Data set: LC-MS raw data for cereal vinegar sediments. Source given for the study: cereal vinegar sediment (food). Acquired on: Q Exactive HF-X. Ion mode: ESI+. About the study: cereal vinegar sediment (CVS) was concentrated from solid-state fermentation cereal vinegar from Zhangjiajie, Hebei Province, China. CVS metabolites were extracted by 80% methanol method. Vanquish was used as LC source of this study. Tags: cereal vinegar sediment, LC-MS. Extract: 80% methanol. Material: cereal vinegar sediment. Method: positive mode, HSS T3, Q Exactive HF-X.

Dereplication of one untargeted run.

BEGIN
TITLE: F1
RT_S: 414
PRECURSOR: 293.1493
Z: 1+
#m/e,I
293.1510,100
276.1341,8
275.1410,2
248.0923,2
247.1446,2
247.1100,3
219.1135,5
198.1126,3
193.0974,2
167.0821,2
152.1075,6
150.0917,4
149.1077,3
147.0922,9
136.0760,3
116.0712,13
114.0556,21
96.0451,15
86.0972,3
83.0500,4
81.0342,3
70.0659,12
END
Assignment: Tentative composition C15H21N2O4+.
Peaks: m/z 70.0659 C4H8N+; m/z 81.0342 C5H5O+; m/z 83.0500 C5H7O+; m/z 86.0972 C5H12N+; m/z 96.0451 C5H6NO+; m/z 114.0556 C5H8NO2+; m/z 116.0712 C5H10NO2+; m/z 136.0760 C8H10NO+; m/z 147.0922 C9H11N2+; m/z 149.1077 C9H13N2+; m/z 150.0917 C9H12NO+; m/z 152.1075 C9H14NO+; m/z 167.0821 C8H11N2O2+; m/z 193.0974 C10H13N2O2+; m/z 198.1126 C10H16NO3+ loss of C5H5NO; m/z 219.1135 C12H15N2O2+ loss of C3H6O2; m/z 247.1446 C14H19N2O2+ loss of CH2O2; m/z 248.0923 C13H14NO4+ loss of C2H7N; m/z 275.1410 C15H19N2O3+ loss of H2O; m/z 293.1510 C15H21N2O4+ (precursor)

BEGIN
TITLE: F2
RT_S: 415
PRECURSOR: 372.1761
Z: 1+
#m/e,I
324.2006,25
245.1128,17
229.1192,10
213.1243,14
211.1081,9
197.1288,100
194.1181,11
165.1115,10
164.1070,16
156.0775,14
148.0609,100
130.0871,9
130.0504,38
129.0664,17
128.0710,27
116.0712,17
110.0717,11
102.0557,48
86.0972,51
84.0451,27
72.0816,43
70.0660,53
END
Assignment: Ion C16H26N3O7+, likely [M+H]+ of C16H25N3O7; structure open.
Peaks: m/z 70.0660 C4H8N+; m/z 72.0816 C4H10N+; m/z 84.0451 C4H6NO+; m/z 86.0972 C5H12N+; m/z 102.0557 C4H8NO2+; m/z 110.0717 C5H8N3+; m/z 116.0712 C5H10NO2+; m/z 128.0710 C6H10NO2+; m/z 129.0664 C5H9N2O2+; m/z 130.0504 C5H8NO3+; m/z 130.0871 C6H12NO2+; m/z 148.0609 C5H10NO4+; m/z 156.0775 C6H10N3O2+; m/z 164.1070 C10H14NO+; m/z 194.1181 C11H16NO2+; m/z 197.1288 C10H17N2O2+; m/z 211.1081 C10H15N2O3+; m/z 213.1243 C10H17N2O3+; m/z 229.1192 C10H17N2O4+

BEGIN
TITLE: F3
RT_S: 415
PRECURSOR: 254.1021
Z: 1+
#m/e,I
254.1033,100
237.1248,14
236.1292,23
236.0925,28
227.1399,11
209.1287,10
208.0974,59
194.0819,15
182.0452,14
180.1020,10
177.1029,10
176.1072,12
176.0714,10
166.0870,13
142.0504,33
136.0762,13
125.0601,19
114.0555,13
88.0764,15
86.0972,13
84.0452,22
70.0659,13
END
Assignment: Ion C12H16NO5+, likely [M+H]+ of C12H15NO5; structure open.
Peaks: m/z 70.0659 C4H8N+; m/z 84.0452 C4H6NO+; m/z 86.0972 C5H12N+; m/z 88.0764 C4H10NO+; m/z 114.0555 C5H8NO2+; m/z 125.0601 C7H9O2+; m/z 136.0762 C8H10NO+; m/z 142.0504 C6H8NO3+; m/z 166.0870 C9H12NO2+ loss of C3H4O3; m/z 176.0714 C10H10NO2+ loss of C2H6O3; m/z 176.1072 C11H14NO+ loss of CH2O4; m/z 180.1020 C10H14NO2+ loss of C2H2O3; m/z 182.0452 C8H8NO4+ loss of C4H8O; m/z 194.0819 C10H12NO3+ loss of C2H4O2; m/z 208.0974 C11H14NO3+ loss of CH2O2; m/z 236.0925 C12H14NO4+ loss of H2O; m/z 254.1033 C12H16NO5+ (precursor)

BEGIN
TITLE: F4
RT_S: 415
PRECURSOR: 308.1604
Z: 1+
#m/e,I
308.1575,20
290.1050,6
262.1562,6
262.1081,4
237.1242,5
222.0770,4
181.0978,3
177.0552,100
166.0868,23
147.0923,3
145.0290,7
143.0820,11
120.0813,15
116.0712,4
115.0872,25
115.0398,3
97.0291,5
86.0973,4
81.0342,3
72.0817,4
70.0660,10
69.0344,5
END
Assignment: Ion C15H22N3O4+, likely [M+H]+ of C15H21N3O4; structure open.
Peaks: m/z 69.0344 C4H5O+; m/z 70.0660 C4H8N+; m/z 86.0973 C5H12N+; m/z 97.0291 C5H5O2+; m/z 115.0872 C5H11N2O+; m/z 116.0712 C5H10NO2+; m/z 120.0813 C8H10N+; m/z 143.0820 C6H11N2O2+; m/z 145.0290 C9H5O2+; m/z 166.0868 C9H12NO2+; m/z 177.0552 C10H9O3+; m/z 222.0770 C11H12NO4+ loss of C4H10N2; m/z 237.1242 C12H17N2O3+ loss of C3H5NO; m/z 262.1562 C14H20N3O2+ loss of CH2O2

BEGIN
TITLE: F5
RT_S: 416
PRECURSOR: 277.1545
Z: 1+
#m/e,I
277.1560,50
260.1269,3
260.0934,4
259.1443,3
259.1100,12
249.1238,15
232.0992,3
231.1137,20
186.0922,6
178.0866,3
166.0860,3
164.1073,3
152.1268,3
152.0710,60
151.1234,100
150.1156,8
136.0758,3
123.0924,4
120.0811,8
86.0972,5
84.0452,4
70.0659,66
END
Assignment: Ion C15H21N2O3+, likely [M+H]+ of C15H20N2O3; structure open.
Peaks: m/z 70.0659 C4H8N+; m/z 84.0452 C4H6NO+; m/z 86.0972 C5H12N+; m/z 120.0811 C8H10N+; m/z 151.1234 C9H15N2+; m/z 152.0710 C8H10NO2+; m/z 186.0922 C12H12NO+ loss of C3H9NO2; m/z 231.1137 C13H15N2O2+ loss of C2H6O; m/z 249.1238 C13H17N2O3+ loss of C2H4; m/z 277.1560 C15H21N2O3+ (precursor)

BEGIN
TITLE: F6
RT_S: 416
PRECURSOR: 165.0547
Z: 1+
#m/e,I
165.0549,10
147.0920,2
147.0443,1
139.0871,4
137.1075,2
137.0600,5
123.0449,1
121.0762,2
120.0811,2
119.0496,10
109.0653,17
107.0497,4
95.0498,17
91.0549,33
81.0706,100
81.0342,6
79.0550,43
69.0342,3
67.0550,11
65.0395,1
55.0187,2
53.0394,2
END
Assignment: Composition C9H9O3+; not identified further.
Peaks: m/z 67.0550 C5H7+ loss of C4H2O3; m/z 79.0550 C6H7+ loss of C3H2O3; m/z 81.0342 C5H5O+ loss of C4H4O2; m/z 81.0706 C6H9+ loss of C3O3; m/z 91.0549 C7H7+ loss of C2H2O3; m/z 95.0498 C6H7O+ loss of C3H2O2; m/z 109.0653 C7H9O+ loss of C2O2; m/z 119.0496 C8H7O+ loss of CH2O2; m/z 137.0600 C8H9O2+ loss of CO; m/z 165.0549 C9H9O3+ (precursor)

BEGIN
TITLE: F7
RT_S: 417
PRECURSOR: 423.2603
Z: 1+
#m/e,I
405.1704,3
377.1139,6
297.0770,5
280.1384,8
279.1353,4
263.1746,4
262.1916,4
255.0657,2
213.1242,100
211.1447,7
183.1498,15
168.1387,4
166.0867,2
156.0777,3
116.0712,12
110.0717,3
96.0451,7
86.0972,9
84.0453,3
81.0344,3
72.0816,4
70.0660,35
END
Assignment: Ion C21H35N4O5+, likely [M+H]+ of C21H34N4O5; structure open. Likely class: Polypeptides.
Peaks: m/z 70.0660 C4H8N+; m/z 72.0816 C4H10N+; m/z 86.0972 C5H12N+; m/z 96.0451 C5H6NO+; m/z 116.0712 C5H10NO2+; m/z 168.1387 C10H18NO+; m/z 183.1498 C10H19N2O+; m/z 211.1447 C11H19N2O2+; m/z 213.1242 C10H17N2O3+; m/z 262.1916 C15H24N3O+; m/z 279.1353 C14H19N2O4+

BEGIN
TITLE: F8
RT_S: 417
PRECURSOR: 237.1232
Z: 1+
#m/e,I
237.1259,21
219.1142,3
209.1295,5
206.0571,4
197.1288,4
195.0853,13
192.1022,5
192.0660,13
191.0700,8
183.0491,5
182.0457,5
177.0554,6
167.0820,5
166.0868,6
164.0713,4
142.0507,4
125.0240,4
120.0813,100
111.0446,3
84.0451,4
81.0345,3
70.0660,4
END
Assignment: Composition C12H17N2O3+; not identified further.
Peaks: m/z 120.0813 C8H10N+; m/z 125.0240 C6H5O3+; m/z 142.0507 C6H8NO3+ loss of C6H9N; m/z 166.0868 C9H12NO2+ loss of C3H5NO; m/z 167.0820 C8H11N2O2+ loss of C4H6O; m/z 177.0554 C10H9O3+ loss of C2H8N2; m/z 192.0660 C10H10NO3+ loss of C2H7N; m/z 192.1022 C11H14NO2+ loss of CH3NO; m/z 209.1295 C11H17N2O2+ loss of CO; m/z 237.1259 C12H17N2O3+ (precursor)

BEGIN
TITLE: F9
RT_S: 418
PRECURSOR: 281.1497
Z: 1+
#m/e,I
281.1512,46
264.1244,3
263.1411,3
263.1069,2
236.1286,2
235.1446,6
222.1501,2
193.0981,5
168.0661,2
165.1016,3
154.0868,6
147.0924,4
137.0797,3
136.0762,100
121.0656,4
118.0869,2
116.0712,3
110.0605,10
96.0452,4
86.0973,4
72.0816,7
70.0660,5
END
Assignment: Tentative: Tyrosyl-Valine (C14H20N2O4, [M+H]+), c1cc(CC(N)C(=O)NC(C(=O)O)C(C)C)ccc1O, or a close isomer. Compound class: Carboxylic acids and derivatives.
Peaks: m/z 70.0660 C4H8N+; m/z 72.0816 C4H10N+; m/z 86.0973 C5H12N+; m/z 116.0712 C5H10NO2+; m/z 118.0869 C5H12NO2+; m/z 121.0656 C8H9O+; m/z 136.0762 C8H10NO+; m/z 235.1446 C13H19N2O2+ loss of CH2O2; m/z 236.1286 C13H18NO3+ loss of CH3NO; m/z 264.1244 C14H18NO4+ loss of NH3; m/z 281.1512 C14H21N2O4+ (precursor)

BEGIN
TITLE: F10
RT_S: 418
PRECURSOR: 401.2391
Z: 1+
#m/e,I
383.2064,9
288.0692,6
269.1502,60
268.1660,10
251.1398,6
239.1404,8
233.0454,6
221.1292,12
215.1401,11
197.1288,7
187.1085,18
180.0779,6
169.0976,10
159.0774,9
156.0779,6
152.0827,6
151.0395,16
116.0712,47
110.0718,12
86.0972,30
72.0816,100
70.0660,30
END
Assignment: Ion C18H33N4O6+, likely [M+H]+ of C18H32N4O6; structure open.
Peaks: m/z 70.0660 C4H8N+; m/z 72.0816 C4H10N+; m/z 86.0972 C5H12N+; m/z 110.0718 C5H8N3+; m/z 116.0712 C5H10NO2+; m/z 151.0395 C8H7O3+; m/z 152.0827 C7H10N3O+; m/z 156.0779 C6H10N3O2+; m/z 159.0774 C6H11N2O3+; m/z 169.0976 C8H13N2O2+; m/z 180.0779 C8H10N3O2+; m/z 187.1085 C8H15N2O3+; m/z 197.1288 C10H17N2O2+; m/z 215.1401 C10H19N2O3+; m/z 221.1292 C12H17N2O2+; m/z 239.1404 C12H19N2O3+; m/z 251.1398 C13H19N2O3+; m/z 268.1660 C13H22N3O3+; m/z 269.1502 C13H21N2O4+

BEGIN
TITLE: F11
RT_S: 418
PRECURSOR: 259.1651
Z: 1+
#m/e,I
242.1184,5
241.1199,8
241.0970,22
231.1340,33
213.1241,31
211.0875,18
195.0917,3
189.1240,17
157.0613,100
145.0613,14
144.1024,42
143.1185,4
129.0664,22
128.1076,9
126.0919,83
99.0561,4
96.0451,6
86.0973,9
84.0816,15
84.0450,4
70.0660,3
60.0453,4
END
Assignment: Ion C12H23N2O4+, likely [M+H]+ of C12H22N2O4; structure open.
Peaks: m/z 60.0453 C2H6NO+; m/z 84.0816 C5H10N+; m/z 86.0973 C5H12N+; m/z 96.0451 C5H6NO+; m/z 99.0561 C4H7N2O+; m/z 126.0919 C7H12NO+; m/z 128.1076 C7H14NO+; m/z 129.0664 C5H9N2O2+; m/z 144.1024 C7H14NO2+; m/z 145.0613 C5H9N2O3+; m/z 157.0613 C6H9N2O3+; m/z 189.1240 C8H17N2O3+ loss of C4H6O; m/z 213.1241 C10H17N2O3+ loss of C2H6O; m/z 231.1340 C10H19N2O4+ loss of C2H4

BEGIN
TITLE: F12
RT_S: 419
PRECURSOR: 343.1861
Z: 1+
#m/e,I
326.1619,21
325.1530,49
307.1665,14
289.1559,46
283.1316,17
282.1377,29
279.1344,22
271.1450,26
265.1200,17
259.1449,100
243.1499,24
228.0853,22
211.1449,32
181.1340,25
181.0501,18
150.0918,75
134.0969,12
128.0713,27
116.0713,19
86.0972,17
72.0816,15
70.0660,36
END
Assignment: Ion C16H27N2O6+, likely [M+H]+ of C16H26N2O6; structure open.
Peaks: m/z 70.0660 C4H8N+; m/z 72.0816 C4H10N+; m/z 86.0972 C5H12N+; m/z 116.0713 C5H10NO2+; m/z 128.0713 C6H10NO2+; m/z 134.0969 C9H12N+; m/z 150.0918 C9H12NO+; m/z 181.0501 C9H9O4+; m/z 181.1340 C10H17N2O+; m/z 211.1449 C11H19N2O2+; m/z 243.1499 C15H19N2O+; m/z 259.1449 C15H19N2O2+ loss of CH8O4; m/z 265.1200 C13H17N2O4+ loss of C3H10O2; m/z 271.1450 C16H19N2O2+ loss of H8O4; m/z 279.1344 C14H19N2O4+ loss of C2H8O2; m/z 289.1559 C16H21N2O3+ loss of 3 H2O; m/z 307.1665 C16H23N2O4+ loss of 2 H2O; m/z 325.1530 C16H23NO6+•; m/z 326.1619 C16H24NO6+ loss of NH3

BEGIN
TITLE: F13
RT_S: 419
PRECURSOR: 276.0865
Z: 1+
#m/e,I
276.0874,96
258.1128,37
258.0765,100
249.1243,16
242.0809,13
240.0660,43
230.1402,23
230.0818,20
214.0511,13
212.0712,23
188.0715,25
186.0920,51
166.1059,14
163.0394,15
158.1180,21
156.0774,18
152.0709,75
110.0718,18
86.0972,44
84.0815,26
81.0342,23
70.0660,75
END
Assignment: Tentative composition C14H14NO5+.
Peaks: m/z 70.0660 C4H8N+; m/z 81.0342 C5H5O+; m/z 152.0709 C8H10NO2+; m/z 163.0394 C9H7O3+; m/z 186.0920 C12H12NO+ loss of C2H2O4; m/z 188.0715 C11H10NO2+ loss of C3H4O3; m/z 212.0712 C13H10NO2+ loss of CH2O2 + H2O; m/z 214.0511 C12H8NO3+ loss of C2H6O2; m/z 230.0818 C13H12NO3+ loss of CH2O2; m/z 240.0660 C14H10NO3+ loss of 2 H2O; m/z 258.0765 C14H12NO4+ loss of H2O; m/z 276.0874 C14H14NO5+ (precursor)

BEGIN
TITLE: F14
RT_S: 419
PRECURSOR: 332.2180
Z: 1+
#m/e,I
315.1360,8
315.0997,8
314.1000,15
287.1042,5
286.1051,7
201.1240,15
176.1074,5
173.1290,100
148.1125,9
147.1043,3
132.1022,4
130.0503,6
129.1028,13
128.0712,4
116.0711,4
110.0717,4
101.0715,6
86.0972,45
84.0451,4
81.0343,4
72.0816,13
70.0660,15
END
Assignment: Ion C15H30N3O5+, likely [M+H]+ of C15H29N3O5; structure open.
Peaks: m/z 70.0660 C4H8N+; m/z 72.0816 C4H10N+; m/z 84.0451 C4H6NO+; m/z 86.0972 C5H12N+; m/z 101.0715 C4H9N2O+; m/z 129.1028 C6H13N2O+; m/z 130.0503 C5H8NO3+; m/z 148.1125 C10H14N+; m/z 173.1290 C8H17N2O2+; m/z 176.1074 C11H14NO+; m/z 201.1240 C9H17N2O3+

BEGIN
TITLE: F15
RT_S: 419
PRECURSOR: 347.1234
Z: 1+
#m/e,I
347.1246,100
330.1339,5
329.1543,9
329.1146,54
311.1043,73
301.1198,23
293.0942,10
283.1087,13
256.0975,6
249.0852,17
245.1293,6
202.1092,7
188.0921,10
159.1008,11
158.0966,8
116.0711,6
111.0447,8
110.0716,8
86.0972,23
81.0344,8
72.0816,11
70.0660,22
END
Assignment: Tentative composition C17H19N2O6+.
Peaks: m/z 70.0660 C4H8N+; m/z 72.0816 C4H10N+; m/z 81.0344 C5H5O+; m/z 86.0972 C5H12N+; m/z 111.0447 C6H7O2+; m/z 116.0711 C5H10NO2+; m/z 158.0966 C11H12N+; m/z 188.0921 C8H14NO4+; m/z 245.1293 C14H17N2O2+; m/z 256.0975 C15H14NO3+ loss of C2H5NO3; m/z 283.1087 C16H15N2O3+ loss of CH2O2 + H2O; m/z 293.0942 C17H13N2O3+ loss of 3 H2O; m/z 301.1198 C16H17N2O4+ loss of CH2O2; m/z 311.1043 C17H15N2O4+ loss of 2 H2O; m/z 329.1146 C17H17N2O5+ loss of H2O; m/z 347.1246 C17H19N2O6+ (precursor)

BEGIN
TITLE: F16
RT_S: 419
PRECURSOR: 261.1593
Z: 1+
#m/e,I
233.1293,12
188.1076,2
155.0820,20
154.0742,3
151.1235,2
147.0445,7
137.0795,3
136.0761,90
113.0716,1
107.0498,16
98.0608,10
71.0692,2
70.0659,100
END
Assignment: Tentative composition C15H21N2O2+. Another ion of the same compound would help confirm this.
Peaks: m/z 70.0659 C4H8N+; m/z 98.0608 C5H8NO+; m/z 107.0498 C7H7O+; m/z 136.0761 C8H10NO+; m/z 147.0445 C9H7O2+; m/z 155.0820 C7H11N2O2+; m/z 233.1293 C13H17N2O2+ loss of C2H4

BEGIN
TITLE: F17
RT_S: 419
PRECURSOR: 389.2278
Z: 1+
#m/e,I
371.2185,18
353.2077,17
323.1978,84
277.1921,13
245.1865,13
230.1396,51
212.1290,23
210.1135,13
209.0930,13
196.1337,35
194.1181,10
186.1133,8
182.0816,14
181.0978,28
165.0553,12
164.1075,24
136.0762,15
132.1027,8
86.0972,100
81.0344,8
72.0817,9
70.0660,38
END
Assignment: Composition C18H33N2O7+; not identified further. Likely class: Carboxylic acids and derivatives.
Peaks: m/z 70.0660 C4H8N+; m/z 72.0817 C4H10N+; m/z 81.0344 C5H5O+; m/z 86.0972 C5H12N+; m/z 132.1027 C6H14NO2+; m/z 136.0762 C8H10NO+; m/z 164.1075 C10H14NO+; m/z 165.0553 C9H9O3+; m/z 181.0978 C9H13N2O2+; m/z 182.0816 C9H12NO3+; m/z 186.1133 C9H16NO3+; m/z 194.1181 C11H16NO2+; m/z 196.1337 C11H18NO2+; m/z 209.0930 C10H13N2O3+; m/z 210.1135 C11H16NO3+; m/z 212.1290 C11H18NO3+; m/z 230.1396 C11H20NO4+; m/z 245.1865 C12H25N2O3+; m/z 277.1921 C16H25N2O2+; m/z 323.1978 C17H27N2O4+ loss of CH6O3; m/z 353.2077 C18H29N2O5+ loss of 2 H2O; m/z 371.2185 C18H31N2O6+ loss of H2O

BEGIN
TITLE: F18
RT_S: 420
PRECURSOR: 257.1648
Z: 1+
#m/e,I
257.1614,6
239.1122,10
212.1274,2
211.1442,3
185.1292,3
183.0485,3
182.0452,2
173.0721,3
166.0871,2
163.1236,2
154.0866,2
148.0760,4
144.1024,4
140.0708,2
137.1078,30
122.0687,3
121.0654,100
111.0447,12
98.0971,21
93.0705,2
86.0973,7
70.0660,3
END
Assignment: Composition C16H21N2O+; not identified further.
Peaks: m/z 86.0973 C5H12N+; m/z 98.0971 C6H12N+; m/z 121.0654 C8H9O+; m/z 137.1078 C8H13N2+; m/z 148.0760 C9H10NO+

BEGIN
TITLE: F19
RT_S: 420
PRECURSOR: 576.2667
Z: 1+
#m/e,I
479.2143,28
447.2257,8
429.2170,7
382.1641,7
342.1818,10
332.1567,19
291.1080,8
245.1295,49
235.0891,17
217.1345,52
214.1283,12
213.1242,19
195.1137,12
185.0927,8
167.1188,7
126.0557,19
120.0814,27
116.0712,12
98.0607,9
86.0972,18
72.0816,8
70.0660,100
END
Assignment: Ion C27H38N5O9+, likely [M+H]+ of C27H37N5O9; structure open. Likely class: Polypeptides.
Peaks: m/z 70.0660 C4H8N+; m/z 72.0816 C4H10N+; m/z 86.0972 C5H12N+; m/z 98.0607 C5H8NO+; m/z 116.0712 C5H10NO2+; m/z 120.0814 C8H10N+; m/z 126.0557 C6H8NO2+; m/z 167.1188 C9H15N2O+; m/z 185.0927 C8H13N2O3+; m/z 195.1137 C10H15N2O2+; m/z 213.1242 C10H17N2O3+; m/z 217.1345 C13H17N2O+; m/z 245.1295 C14H17N2O2+; m/z 291.1080 C12H19O8+; m/z 342.1818 C19H24N3O3+; m/z 447.2257 C22H31N4O6+; m/z 479.2143 C22H31N4O8+ loss of C5H7NO

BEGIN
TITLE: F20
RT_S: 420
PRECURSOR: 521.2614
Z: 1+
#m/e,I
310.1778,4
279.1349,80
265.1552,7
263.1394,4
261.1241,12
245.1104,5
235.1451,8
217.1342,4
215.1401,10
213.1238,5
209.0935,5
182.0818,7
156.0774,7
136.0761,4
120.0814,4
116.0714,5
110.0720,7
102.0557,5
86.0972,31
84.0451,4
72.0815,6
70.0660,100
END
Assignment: Ion C25H37N4O8+, likely [M+H]+ of C25H36N4O8; structure open.
Peaks: m/z 70.0660 C4H8N+; m/z 72.0815 C4H10N+; m/z 84.0451 C4H6NO+; m/z 86.0972 C5H12N+; m/z 102.0557 C4H8NO2+; m/z 110.0720 C5H8N3+; m/z 116.0714 C5H10NO2+; m/z 136.0761 C8H10NO+; m/z 156.0774 C6H10N3O2+; m/z 182.0818 C9H12NO3+; m/z 209.0935 C10H13N2O3+; m/z 213.1238 C10H17N2O3+; m/z 215.1401 C10H19N2O3+; m/z 217.1342 C13H17N2O+; m/z 235.1451 C13H19N2O2+; m/z 245.1104 C5H17N4O7+; m/z 261.1241 C14H17N2O3+; m/z 263.1394 C14H19N2O3+; m/z 265.1552 C14H21N2O3+; m/z 279.1349 C14H19N2O4+

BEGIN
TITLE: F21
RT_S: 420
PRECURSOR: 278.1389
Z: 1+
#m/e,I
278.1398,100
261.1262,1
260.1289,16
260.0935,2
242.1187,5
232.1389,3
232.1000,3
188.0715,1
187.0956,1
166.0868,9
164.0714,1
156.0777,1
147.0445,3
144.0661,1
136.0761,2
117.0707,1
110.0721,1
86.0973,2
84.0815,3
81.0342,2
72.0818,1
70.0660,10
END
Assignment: Ion C15H20NO4+, likely [M+H]+ of C15H19NO4; structure open.
Peaks: m/z 70.0660 C4H8N+; m/z 72.0818 C4H10N+; m/z 81.0342 C5H5O+; m/z 84.0815 C5H10N+; m/z 86.0973 C5H12N+; m/z 117.0707 C9H9+; m/z 136.0761 C8H10NO+; m/z 144.0661 C6H10NO3+; m/z 147.0445 C9H7O2+; m/z 164.0714 C9H10NO2+; m/z 166.0868 C9H12NO2+; m/z 188.0715 C11H10NO2+ loss of C4H10O2; m/z 242.1187 C15H16NO2+ loss of 2 H2O; m/z 260.1289 C15H18NO3+ loss of H2O; m/z 278.1398 C15H20NO4+ (precursor)

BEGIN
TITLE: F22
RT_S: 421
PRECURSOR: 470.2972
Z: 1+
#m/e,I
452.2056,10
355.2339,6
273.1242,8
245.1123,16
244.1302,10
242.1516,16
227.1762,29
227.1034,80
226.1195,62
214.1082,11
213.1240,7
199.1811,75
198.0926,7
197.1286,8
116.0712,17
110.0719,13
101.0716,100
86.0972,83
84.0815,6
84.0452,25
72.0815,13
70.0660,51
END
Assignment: Ion C22H40N5O6+, likely [M+H]+ of C22H39N5O6; structure open.
Peaks: m/z 70.0660 C4H8N+; m/z 72.0815 C4H10N+; m/z 84.0452 C4H6NO+; m/z 84.0815 C5H10N+; m/z 86.0972 C5H12N+; m/z 101.0716 C4H9N2O+; m/z 110.0719 C5H8N3+; m/z 116.0712 C5H10NO2+; m/z 197.1286 C10H17N2O2+; m/z 198.0926 C13H12NO+; m/z 199.1811 C11H23N2O+; m/z 213.1240 C10H17N2O3+; m/z 214.1082 C10H16NO4+; m/z 226.1195 C10H16N3O3+; m/z 227.1034 C10H15N2O4+; m/z 227.1762 C12H23N2O2+; m/z 242.1516 C11H20N3O3+; m/z 244.1302 C10H18N3O4+; m/z 245.1123 C8H15N5O4+•

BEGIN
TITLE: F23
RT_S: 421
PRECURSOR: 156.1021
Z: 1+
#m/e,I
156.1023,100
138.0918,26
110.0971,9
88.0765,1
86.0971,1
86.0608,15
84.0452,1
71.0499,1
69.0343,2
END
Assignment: Ion C8H14NO2+, likely [M+H]+ of C8H13NO2; structure open.
Peaks: m/z 69.0343 C4H5O+ loss of C4H9NO; m/z 86.0608 C4H8NO+ loss of C4H6O; m/z 110.0971 C7H12N+ loss of CH2O2; m/z 138.0918 C8H12NO+ loss of H2O; m/z 156.1023 C8H14NO2+ (precursor)

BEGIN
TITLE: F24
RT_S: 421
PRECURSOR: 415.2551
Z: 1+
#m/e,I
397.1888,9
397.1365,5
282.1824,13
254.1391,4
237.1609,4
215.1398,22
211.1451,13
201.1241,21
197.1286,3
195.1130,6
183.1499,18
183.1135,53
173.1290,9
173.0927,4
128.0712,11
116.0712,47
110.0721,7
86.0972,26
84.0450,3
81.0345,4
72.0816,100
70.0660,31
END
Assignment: Ion C19H35N4O6+, likely [M+H]+ of C19H34N4O6; structure open.
Peaks: m/z 70.0660 C4H8N+; m/z 72.0816 C4H10N+; m/z 81.0345 C5H5O+; m/z 86.0972 C5H12N+; m/z 110.0721 C5H8N3+; m/z 116.0712 C5H10NO2+; m/z 128.0712 C6H10NO2+; m/z 173.1290 C8H17N2O2+; m/z 183.1135 C9H15N2O2+; m/z 183.1499 C10H19N2O+; m/z 195.1130 C10H15N2O2+; m/z 201.1241 C9H17N2O3+; m/z 211.1451 C11H19N2O2+; m/z 215.1398 C10H19N2O3+; m/z 237.1609 C13H21N2O2+; m/z 254.1391 C13H20NO4+; m/z 282.1824 C14H24N3O3+

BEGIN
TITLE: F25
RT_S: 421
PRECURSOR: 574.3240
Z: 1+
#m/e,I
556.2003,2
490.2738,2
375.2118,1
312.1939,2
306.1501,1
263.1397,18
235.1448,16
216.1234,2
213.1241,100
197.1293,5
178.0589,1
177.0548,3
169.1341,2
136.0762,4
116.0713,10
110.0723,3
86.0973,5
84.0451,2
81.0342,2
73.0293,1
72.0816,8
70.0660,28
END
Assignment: Composition C29H44N5O7+; not identified further. Likely class: Polypeptides.
Peaks: m/z 70.0660 C4H8N+; m/z 72.0816 C4H10N+; m/z 86.0973 C5H12N+; m/z 116.0713 C5H10NO2+; m/z 197.1293 C10H17N2O2+; m/z 213.1241 C10H17N2O3+; m/z 235.1448 C13H19N2O2+; m/z 263.1397 C14H19N2O3+
